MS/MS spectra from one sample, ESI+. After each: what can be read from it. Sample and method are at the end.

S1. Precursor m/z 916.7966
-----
(916.7957,703) = C57H106NO7+ precursor
(899.7711,392) = C57H103O7+ (NH3 lost)
(881.7614,230) = C57H101O6+ (H2O + NH3 lost)
(773.6276,41) = C48H85O7+
(619.5307,247) = C39H71O5+
(617.5153,1000) = C39H69O5+
(615.4999,313) = C39H67O5+
(605.5503,79) = C39H73O4+
(603.5356,703) = C39H71O4+
(601.5197,376) = C39H69O4+
(599.5045,191) = C39H67O4+
(577.5188,59) = C37H69O4+
(575.5050,67) = C37H67O4+
(493.3898,54) = C30H53O5+
(491.3742,44) = C30H51O5+
(339.2910,35)
(279.2336,38)
(261.2225,31)
-----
Likely formula C57H102O7 ([M+NH4]+, ion C57H106NO7+). Class: Glycerolipids. Retention time: 581 s.

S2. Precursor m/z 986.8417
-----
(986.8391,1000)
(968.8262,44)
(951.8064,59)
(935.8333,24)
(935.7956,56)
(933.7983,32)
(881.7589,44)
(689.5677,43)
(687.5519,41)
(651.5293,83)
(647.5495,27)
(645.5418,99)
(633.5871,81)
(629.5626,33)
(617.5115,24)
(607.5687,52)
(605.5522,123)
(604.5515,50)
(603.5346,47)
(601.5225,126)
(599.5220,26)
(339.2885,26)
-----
No annotation. Retention time: 584 s.

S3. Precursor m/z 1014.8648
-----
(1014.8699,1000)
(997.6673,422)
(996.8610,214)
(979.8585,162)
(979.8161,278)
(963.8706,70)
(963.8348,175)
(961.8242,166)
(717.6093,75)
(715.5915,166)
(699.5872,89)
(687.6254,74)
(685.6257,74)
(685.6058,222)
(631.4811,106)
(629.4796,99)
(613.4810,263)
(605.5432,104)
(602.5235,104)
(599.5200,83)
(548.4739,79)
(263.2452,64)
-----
Unassigned. Retention time: 589 s.

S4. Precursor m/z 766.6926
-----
(766.6915,1000) = C47H92NO6+ precursor
(749.6661,30)
(577.5196,750) = C37H69O4+
(551.5021,57) = C35H67O4+
(549.4883,594) = C35H65O4+
(523.4723,90) = C33H63O4+
(521.4573,574) = C33H61O4+
(495.4417,261) = C31H59O4+
(493.4265,975) = C31H57O4+
(467.4108,791) = C29H55O4+
(465.3944,46) = C29H53O4+
-----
Lipid: TG 44:1 (C47H88O6, [M+NH4]+). Retention time: 590 s.

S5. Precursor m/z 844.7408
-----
(844.7375,445) = C53H98NO6+ precursor
(842.0568,35)
(827.7114,373) = C53H95O6+ (NH3 lost)
(809.7026,45) = C53H93O5+ (H2O + NH3 lost)
(601.5173,159) = C39H69O4+
(599.5028,746) = C39H67O4+
(575.5031,78) = C37H67O4+
(573.4874,314) = C37H65O4+
(571.4718,85) = C37H63O4+
(549.4879,98) = C35H65O4+
(547.4719,1000) = C35H63O4+
(545.4567,200) = C35H61O4+
(523.4720,47) = C33H63O4+
(263.2381,63) = C18H31O+
-----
Level 3: TG 50:4 | C53H94O6 | [M+NH4]+. Retention time: 598 s.

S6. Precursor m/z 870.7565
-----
(870.7541,584) = C55H100NO6+ precursor
(867.9869,45)
(853.7277,523) = C55H97O6+ (NH3 lost)
(835.7177,70) = C55H95O5+ (H2O + NH3 lost)
(625.5189,31)
(601.5179,102) = C39H69O4+
(599.5031,818) = C39H67O4+
(597.4880,249) = C39H65O4+
(575.5026,305) = C37H67O4+
(573.4879,1000) = C37H65O4+
(571.4725,145) = C37H63O4+
(549.4880,110) = C35H65O4+
(337.2754,44) = C21H37O3+
(263.2385,61) = C18H31O+
(261.2229,36)
-----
Level 3: TG 52:5 | C55H96O6 | [M+NH4]+. Sum composition; the individual chains are not resolved. Retention time: 601 s.

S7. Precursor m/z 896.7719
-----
(896.7707,539) = C57H102NO6+ precursor
(893.9270,38)
(879.7446,606) = C57H99O6+ (NH3 lost)
(861.7341,61) = C57H97O5+ (H2O + NH3 lost)
(623.5049,46) = C41H67O4+
(601.5174,171) = C39H69O4+
(600.5450,68)
(599.5045,1000) = C39H67O4+
(597.4891,154) = C39H65O4+
(575.5047,177) = C37H67O4+
(337.2755,58) = C21H37O3+
(263.2386,64) = C18H31O+
-----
Level 3: TG 54:6 | C57H98O6 | [M+NH4]+. Sum composition; the individual chains are not resolved. Retention time: 606 s.

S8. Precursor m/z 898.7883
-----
(898.7860,653) = C57H104NO6+ precursor
(895.9347,60)
(881.7595,690) = C57H101O6+ (NH3 lost)
(863.7497,84) = C57H99O5+ (H2O + NH3 lost)
(625.5179,35)
(603.5320,108) = C39H71O4+
(602.5706,62) = C36H76NO5+
(601.5185,1000) = C39H69O4+
(599.5032,789) = C39H67O4+
(577.5180,64) = C37H69O4+
(339.2904,51) = C21H39O3+
(337.2750,47) = C21H37O3+
(265.2532,35)
(263.2378,77) = C18H31O+
-----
[M+NH4]+ of TG 54:5, C57H100O6 (rule-based lipid annotation). Retention time: 622 s.

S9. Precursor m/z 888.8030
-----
(888.8021,1000) = C56H106NO6+ precursor
(871.7750,49) = C56H103O6+ (NH3 lost)
(853.7645,10)
(615.5363,81) = C40H71O4+
(605.5449,12)
(603.5331,115) = C39H71O4+
(601.5201,302) = C39H69O4+
(591.5348,315) = C38H71O4+
(589.5188,330) = C38H69O4+
(587.5003,26)
(579.5314,17)
(577.5177,66) = C37H69O4+
(575.5035,89) = C37H67O4+
(265.2537,14) = C18H33O+
(263.2371,12)
-----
[M+NH4]+ of TG 53:3, C56H102O6 (rule-based lipid annotation). Retention time: 645 s.

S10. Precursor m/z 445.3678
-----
(445.3689,1000) = C29H49O3+ precursor
(427.3574,162) = C29H47O2+ (H2O lost)
(417.3735,195) = C28H49O2+ (CO lost)
(403.3583,77) = C27H47O2+ (C2H2O lost)
(399.3617,94) = C28H47O+ (CH2O2 lost)
(385.3468,71) = C27H45O+ (C2H4O2 lost)
(307.3011,110) = C21H39O+
(289.2909,84) = C21H37+
(207.1385,22) = C13H19O2+
(193.1237,22) = C12H17O2+
(193.0860,39) = C11H13O3+
(189.1277,22) = C13H17O+
(177.0926,27)
(165.0916,57) = C10H13O2+
(165.0557,27) = C9H9O3+
(163.1487,28) = C12H19+
(151.0766,46) = C9H11O2+
(149.1329,23) = C11H17+
(139.0768,133)
(137.0610,55) = C8H9O2+
(97.1035,24)
(69.0734,30)
-----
Composition C29H49O3+; not identified further. Retention time: 655 s.

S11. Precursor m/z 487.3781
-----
(487.3793,1000) = C31H51O4+ precursor
(445.3672,933) = C29H49O3+ (C2H2O lost)
(427.3600,827) = C29H47O2+ (C2H4O2 lost)
(417.3777,41)
(409.3453,50) = C29H45O+ (C2H6O3 lost)
(399.3596,55)
(231.1388,123) = C15H19O2+
(219.1364,59)
(217.1210,116)
(205.1256,135)
(203.1062,281) = C13H15O2+
(191.1083,131)
(189.1270,55) = C13H17O+
(189.0901,48)
(177.0953,113)
(175.1092,63)
(167.0735,39)
(165.0911,307) = C10H13O2+
(163.0796,74)
(161.0985,70)
(151.0746,89)
(69.0773,42)
-----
Composition C31H51O4+; not identified further. Class: Prenol lipids. Retention time: 655 s.

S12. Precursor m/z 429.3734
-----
(429.3735,576) = C29H49O2+ precursor
(411.3626,149) = C29H47O+ (H2O lost)
(401.3424,166) = C27H45O2+ (C2H4 lost)
(373.3108,71) = C25H41O2+ (C4H8 lost)
(317.2485,70) = C21H33O2+
(303.2329,94) = C20H31O2+
(289.2177,88) = C19H29O2+
(275.2021,71) = C18H27O2+
(247.1698,71) = C16H23O2+
(233.1543,112) = C15H21O2+
(219.1390,195) = C14H19O2+
(215.1439,65) = C15H19O+
(205.1234,312) = C13H17O2+
(201.1283,101) = C14H17O+
(191.1077,277) = C12H15O2+
(187.1126,75) = C13H15O+
(177.0925,231) = C11H13O2+
(175.1128,144) = C12H15O+
(165.0921,1000) = C10H13O2+
(163.1127,409) = C11H15O+
(149.0974,209) = C10H13O+
(137.0975,98)
-----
Composition C29H49O2+; not identified further. Class: Prenol lipids. Retention time: 660 s.

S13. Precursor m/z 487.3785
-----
(487.3803,837) = C31H51O4+ precursor
(445.3687,844) = C29H49O3+ (C2H2O lost)
(427.3571,1000) = C29H47O2+ (C2H4O2 lost)
(371.2941,49) = C25H39O2+
(273.1839,42) = C18H25O2+
(263.1656,47) = C16H23O3+
(245.1528,84) = C16H21O2+
(231.1391,148) = C15H19O2+
(219.1407,42)
(217.1218,113) = C14H17O2+
(205.1222,119) = C13H17O2+
(203.1081,420) = C13H15O2+
(191.1078,160) = C12H15O2+
(189.0923,135) = C12H13O2+
(188.0837,50)
(177.0922,193) = C11H13O2+
(175.1115,42) = C12H15O+
(175.0780,74)
(165.0922,492) = C10H13O2+
(163.0789,56)
(151.0761,109) = C9H11O2+
(149.0978,71)
-----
Composition C31H51O4+; not identified further. Class: Prenol lipids. Retention time: 670 s.

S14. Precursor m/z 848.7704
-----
(848.7700,1000) = C53H102NO6+ precursor
(603.5347,127) = C39H71O4+
(577.5184,139) = C37H69O4+
(575.5041,955) = C37H67O4+
(551.5037,412) = C35H67O4+
(549.4875,290) = C35H65O4+
-----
[M+NH4]+ of TG 50:2, C53H98O6 (rule-based lipid annotation). Retention time: 673 s.

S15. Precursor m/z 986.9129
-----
(986.9102,815) = C63H120NO6+ precursor
(983.7801,43)
(969.8846,202) = C63H117O6+ (NH3 lost)
(715.6605,67) = C47H87O4+
(713.6445,313) = C47H85O4+
(689.6436,425) = C45H85O4+
(687.6282,1000) = C45H83O4+
(685.6133,230) = C45H81O4+
(659.5966,47) = C43H79O4+
(631.5660,35)
(605.5494,32)
(603.5347,739) = C39H71O4+
(601.5200,169) = C39H69O4+
(577.5193,31)
(575.5040,293) = C37H67O4+
-----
Lipid: TG 60:3 (C63H116O6, [M+NH4]+). Retention time: 674 s.

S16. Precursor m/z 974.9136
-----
(974.9105,1000) = C62H120NO6+ precursor
(957.8848,40) = C62H117O6+ (NH3 lost)
(715.6578,29)
(701.6442,164) = C46H85O4+
(687.6284,81) = C45H83O4+
(677.6436,110) = C44H85O4+
(675.6290,891) = C44H83O4+
(673.6126,107) = C44H81O4+
(647.5992,32)
(631.5636,33)
(605.5504,69) = C39H73O4+
(603.5353,469) = C39H71O4+
(591.5344,61) = C38H71O4+
(589.5204,33)
(577.5195,117) = C37H69O4+
(575.5048,58) = C37H67O4+
(563.5042,30)
-----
Lipid: TG 59:2 (C62H116O6, [M+NH4]+). Only the total of carbons and double bonds is known. Retention time: 679 s.

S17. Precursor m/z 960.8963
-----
(960.8969,1000) = C61H118NO6+ precursor
(957.8347,14)
(943.8691,14)
(715.6613,54) = C47H87O4+
(689.6448,24) = C45H85O4+
(687.6302,410) = C45H83O4+
(663.6302,438) = C43H83O4+
(661.6128,99) = C43H81O4+
(659.5997,48) = C43H79O4+
(603.5343,73) = C39H71O4+
(577.5204,18) = C37H69O4+
(575.5046,407) = C37H67O4+
(547.4732,48) = C35H63O4+
(263.2383,15)
-----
[M+NH4]+ of TG 58:2, C61H114O6 (rule-based lipid annotation). Retention time: 681 s.

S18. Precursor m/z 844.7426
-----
(844.7377,1000) = C53H98NO6+ precursor
(827.7111,121) = C53H95O6+ (NH3 lost)
(601.5195,41) = C39H69O4+
(599.5018,245) = C39H67O4+
(575.5067,17)
(573.4870,68) = C37H65O4+
(571.4691,16)
(549.4897,30) = C35H65O4+
(547.4717,424) = C35H63O4+
(545.4576,54) = C35H61O4+
-----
Lipid: TG 50:4 (C53H94O6, [M+NH4]+). Retention time: 684 s.

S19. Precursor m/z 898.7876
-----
(898.7846,1000) = C57H104NO6+ precursor
(881.7592,302) = C57H101O6+ (NH3 lost)
(863.7509,25)
(616.5016,25)
(603.5316,41)
(601.5191,782) = C39H69O4+
(600.5068,38)
(599.5041,523) = C39H67O4+
(577.5196,24)
(263.2374,24)
-----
Lipid: TG 54:5 (C57H100O6, [M+NH4]+). Sum composition; the individual chains are not resolved. Retention time: 686 s.

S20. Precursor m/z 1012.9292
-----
(1012.9250,1000) = C65H122NO6+ precursor
(995.8970,94) = C65H119O6+ (NH3 lost)
(988.9241,16)
(739.6619,32) = C49H87O4+
(717.6711,37)
(715.6595,292) = C47H87O4+
(713.6462,50) = C47H85O4+
(711.6291,26) = C47H83O4+
(691.6577,138) = C45H87O4+
(689.6425,167) = C45H85O4+
(687.6268,58) = C45H83O4+
(663.6272,31) = C43H83O4+
(661.6118,12) = C43H81O4+
(627.5361,54) = C41H71O4+
(605.5451,53)
(603.5316,91)
(601.5228,25) = C39H69O4+
(599.5023,123) = C39H67O4+
(577.5200,72) = C37H69O4+
(425.3976,10)
(339.2896,9)
(287.2393,11)
-----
triacylglycerol; TG 62:4; C65H118O6; [M+NH4]+. Retention time: 687 s.

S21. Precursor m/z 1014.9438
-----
(1014.9434,965) = C65H124NO6+ precursor
(1011.7164,41)
(997.9172,170) = C65H121O6+ (NH3 lost)
(741.6770,131) = C49H89O4+
(717.6749,364) = C47H89O4+
(715.6601,1000) = C47H87O4+
(713.6456,208) = C47H85O4+
(687.6292,75) = C45H83O4+
(631.5663,65) = C41H75O4+
(629.5504,51) = C41H73O4+
(603.5354,688) = C39H71O4+
(601.5201,149) = C39H69O4+
(575.5040,116) = C37H67O4+
-----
triacylglycerol; TG 62:3; C65H120O6; [M+NH4]+. Retention time: 689 s.

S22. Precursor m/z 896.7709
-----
(896.7662,1000) = C57H102NO6+ precursor
(879.7424,220) = C57H99O6+ (NH3 lost)
(601.5201,51) = C39H69O4+
(599.5037,695) = C39H67O4+
(597.4880,35) = C39H65O4+
(575.5034,41) = C37H67O4+
-----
[M+NH4]+ of TG 54:6, C57H98O6 (rule-based lipid annotation). Only the total of carbons and double bonds is known. Retention time: 696 s.

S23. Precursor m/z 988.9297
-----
(988.9261,1000) = C63H122NO6+ precursor
(985.7886,18)
(971.8963,17)
(743.6912,17)
(717.6730,22) = C47H89O4+
(715.6604,392) = C47H87O4+
(691.6595,444) = C45H87O4+
(689.6440,236) = C45H85O4+
(687.6284,152) = C45H83O4+
(603.5345,246) = C39H71O4+
(575.5034,361) = C37H67O4+
(547.4726,15)
(263.2374,17)
-----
triacylglycerol; TG 60:2; C63H118O6; [M+NH4]+. Retention time: 697 s.

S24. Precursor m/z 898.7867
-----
(898.7849,1000) = C57H104NO6+ precursor
(881.7596,432) = C57H101O6+ (NH3 lost)
(863.7517,39)
(603.5325,57) = C39H71O4+
(601.5187,1000) = C39H69O4+
(600.5068,58)
(599.5042,715) = C39H67O4+
(577.5159,42)
(263.2376,37)
-----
triacylglycerol; TG 54:5; C57H100O6; [M+NH4]+. Sum composition; the individual chains are not resolved. Retention time: 699 s.

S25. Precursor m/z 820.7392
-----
(820.7387,1000) = C51H98NO6+ precursor
(603.5317,99)
(602.5210,14)
(577.5174,28) = C37H69O4+
(575.5035,408) = C37H67O4+
(549.4865,104) = C35H65O4+
(547.4716,415) = C35H63O4+
(523.4728,341) = C33H63O4+
(521.4564,186) = C33H61O4+
(519.4412,23) = C33H59O4+
(263.2388,19) = C18H31O+
-----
Level 3: TG 48:2 | C51H94O6 | [M+NH4]+. Retention time: 701 s.

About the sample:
Species named by the depositors: Homo sapiens/Rattus norvegicus
Method: QTOF positive mode
Study: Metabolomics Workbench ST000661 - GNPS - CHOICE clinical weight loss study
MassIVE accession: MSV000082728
